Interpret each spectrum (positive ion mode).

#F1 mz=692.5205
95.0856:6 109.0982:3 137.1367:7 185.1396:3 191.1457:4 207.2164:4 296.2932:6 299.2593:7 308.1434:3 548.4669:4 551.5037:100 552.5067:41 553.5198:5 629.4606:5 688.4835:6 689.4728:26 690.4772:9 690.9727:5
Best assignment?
Fragments are those of a phosphatidylethanolamine. Mass fits PE 32:0, C37H74NO8P, as [M+H]+. Eluted at 530 s.
Peak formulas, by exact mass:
- 553.5198 C35H69O4+ (C2H6NO4P lost)
- 551.5037 C35H67O4+ (C2H8NO4P lost)
- 548.4669 C34H62NO4+ (C3H13O4P lost)
- 299.2593 C18H35O3+
- 296.2932 C19H38NO+
- 95.0856 C7H11+

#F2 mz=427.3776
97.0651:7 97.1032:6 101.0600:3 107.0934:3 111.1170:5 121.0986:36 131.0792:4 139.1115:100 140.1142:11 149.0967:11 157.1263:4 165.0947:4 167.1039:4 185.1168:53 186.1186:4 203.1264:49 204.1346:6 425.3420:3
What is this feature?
C26H51O4+; most likely C26H50O4 as [M+H]+. No structure assigned. Likely class: Fatty Acyls. Confidence 0.94. Eluted at 549 s.
Chance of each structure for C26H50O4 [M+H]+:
- bis (2ethylhexyl) sebacate, CCCCC(CC)COC(=O)CCCCCCCCC(=O)OCC(CC)CCCC: 23%
- Dioctyl sebacate, CCCCCCCCOC(=O)CCCCCCCCC(=O)OCCCCCCCC: 9%
- 10-O-(2-ethylhexyl) 1-O-octyl decanedioate, CCCCCCCCOC(=O)CCCCCCCCC(=O)OCC(CC)CCCC: 5%
- bis(6-methylheptyl) decanedioate, CC(C)CCCCCOC(=O)CCCCCCCCC(=O)OCCCCCC(C)C: 4%
- something else: 59%
Peak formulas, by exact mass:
- 203.1264 C10H19O4+
- 185.1168 C10H17O3+
- 149.0967 C10H13O+
- 139.1115 C9H15O+
- 111.1170 C8H15+
- 97.0651 C6H9O+

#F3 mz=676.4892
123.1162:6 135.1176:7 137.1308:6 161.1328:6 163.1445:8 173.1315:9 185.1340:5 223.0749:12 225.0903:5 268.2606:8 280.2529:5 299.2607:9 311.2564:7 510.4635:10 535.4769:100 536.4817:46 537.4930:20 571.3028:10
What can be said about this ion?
PE 31:1, C36H70NO8P, [M+H]+; phosphatidylethanolamine by its class-specific fragments. Eluted at 555 s.
Peak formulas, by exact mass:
- 311.2564 C19H35O3+
- 223.0749 C15H11O2+
- 173.1315 C13H17+
- 161.1328 C12H17+
- 135.1176 C10H15+
- 123.1162 C9H15+

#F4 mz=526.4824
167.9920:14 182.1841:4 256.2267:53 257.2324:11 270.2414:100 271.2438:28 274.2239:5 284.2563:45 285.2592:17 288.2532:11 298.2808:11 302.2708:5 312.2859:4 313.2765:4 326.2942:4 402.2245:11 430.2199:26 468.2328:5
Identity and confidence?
Ion formula C32H64NO4+; adduct and structure open. Likely class: Carboxylic acids and derivatives. Confidence 0.99. Eluted at 568 s.
Peak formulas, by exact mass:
- 302.2708 C17H36NO3+
- 288.2532 C16H34NO3+
- 284.2563 C17H34NO2+
- 270.2414 C16H32NO2+
- 256.2267 C15H30NO2+

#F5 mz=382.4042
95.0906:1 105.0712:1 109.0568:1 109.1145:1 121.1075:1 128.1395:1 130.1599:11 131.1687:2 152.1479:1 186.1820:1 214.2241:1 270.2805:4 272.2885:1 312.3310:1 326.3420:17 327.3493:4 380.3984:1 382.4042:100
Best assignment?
C25H52NO+; most likely C25H51NO as [M+H]+. No structure assigned. Likely class: Fatty Acyls. Confidence 0.96. Eluted at 573 s.
Chance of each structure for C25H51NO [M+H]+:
- N,N-dibutylheptadecanamide, CCCCCCCCCCCCCCCCC(=O)N(CCCC)CCCC: 50%
- N,N-bis(2-methylpropyl)heptadecanamide, CCCCCCCCCCCCCCCCC(=O)N(CC(C)C)CC(C)C: 14%
- something else: 36%
Peak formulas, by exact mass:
- 326.3420 C21H44NO+ (C4H8 lost)
- 270.2805 C17H36NO+ (C8H16 lost)
- 130.1599 C8H20N+

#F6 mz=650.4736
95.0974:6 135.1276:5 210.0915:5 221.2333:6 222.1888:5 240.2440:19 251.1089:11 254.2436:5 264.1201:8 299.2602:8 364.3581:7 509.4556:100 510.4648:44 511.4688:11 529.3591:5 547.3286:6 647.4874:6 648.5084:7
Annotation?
[M+H]+ of PE 29:0, C34H68NO8P (rule-based lipid annotation). Eluted at 576 s.
Peak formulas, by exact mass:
- 509.4556 C32H61O4+ (C2H8NO4P lost)
- 364.3581 C24H46NO+
- 210.0915 C14H12NO+

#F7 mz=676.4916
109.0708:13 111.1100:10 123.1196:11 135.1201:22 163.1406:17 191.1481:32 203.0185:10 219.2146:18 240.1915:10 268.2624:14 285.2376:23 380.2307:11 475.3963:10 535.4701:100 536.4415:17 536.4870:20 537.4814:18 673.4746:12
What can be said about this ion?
[M+H]+ of PE 31:1, C36H70NO8P (rule-based lipid annotation). Only the total of carbons and double bonds is known. Eluted at 593 s.
Peak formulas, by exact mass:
- 536.4415 C29H63NO5P+ (C7H8O3 lost)
- 535.4701 C34H63O4+ (C2H8NO4P lost)
- 268.2624 C17H34NO+

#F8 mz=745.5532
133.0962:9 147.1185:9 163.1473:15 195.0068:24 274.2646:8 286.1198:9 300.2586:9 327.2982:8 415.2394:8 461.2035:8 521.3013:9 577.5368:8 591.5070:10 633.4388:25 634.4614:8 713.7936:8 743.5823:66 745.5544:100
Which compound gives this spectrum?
Unknown. Eluted at 662 s.

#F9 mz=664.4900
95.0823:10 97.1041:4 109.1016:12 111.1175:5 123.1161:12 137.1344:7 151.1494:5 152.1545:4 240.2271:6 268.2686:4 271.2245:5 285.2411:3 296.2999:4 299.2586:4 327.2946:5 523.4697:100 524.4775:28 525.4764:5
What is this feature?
Level 3: PE 30:0 | C35H70NO8P | [M+H]+. Eluted at 729 s.
Peak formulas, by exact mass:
- 523.4697 C33H63O4+ (C2H8NO4P lost)
- 271.2245 C16H31O3+
- 151.1494 C11H19+
- 123.1161 C9H15+
- 111.1175 C8H15+
- 109.1016 C8H13+

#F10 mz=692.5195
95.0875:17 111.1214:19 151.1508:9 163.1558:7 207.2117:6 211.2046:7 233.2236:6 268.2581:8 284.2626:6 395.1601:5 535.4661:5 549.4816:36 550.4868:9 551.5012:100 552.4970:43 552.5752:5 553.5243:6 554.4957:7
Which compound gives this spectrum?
Lipid: PE 32:0 (C37H74NO8P, [M+H]+). Eluted at 729 s.
Peak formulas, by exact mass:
- 552.5752 C36H74NO2+ (CHO6P lost)
- 552.4970 C34H66NO4+ (C3H9O4P lost)
- 551.5012 C35H67O4+ (C2H8NO4P lost)
- 211.2046 C14H27O+
- 207.2117 C15H27+

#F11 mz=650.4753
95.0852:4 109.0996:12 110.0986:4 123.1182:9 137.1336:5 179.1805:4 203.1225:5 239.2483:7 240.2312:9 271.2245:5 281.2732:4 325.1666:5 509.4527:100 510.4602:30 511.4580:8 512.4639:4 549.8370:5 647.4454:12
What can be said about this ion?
Lipid: PE 29:0 (C34H68NO8P, [M+H]+). Eluted at 731 s.
Peak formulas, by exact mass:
- 509.4527 C32H61O4+ (C2H8NO4P lost)
- 271.2245 C16H31O3+
- 240.2312 C15H30NO+
- 137.1336 C10H17+

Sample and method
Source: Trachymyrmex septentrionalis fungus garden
MS platform: maXis
Sample: latitude and longitude as deposited: 33.01 N, 81.90 W; material: fungus garden; method: reverse phase C18, ESI positive, maXis Q-TOF; extract: dichloromethane-methanol 2:1
Project: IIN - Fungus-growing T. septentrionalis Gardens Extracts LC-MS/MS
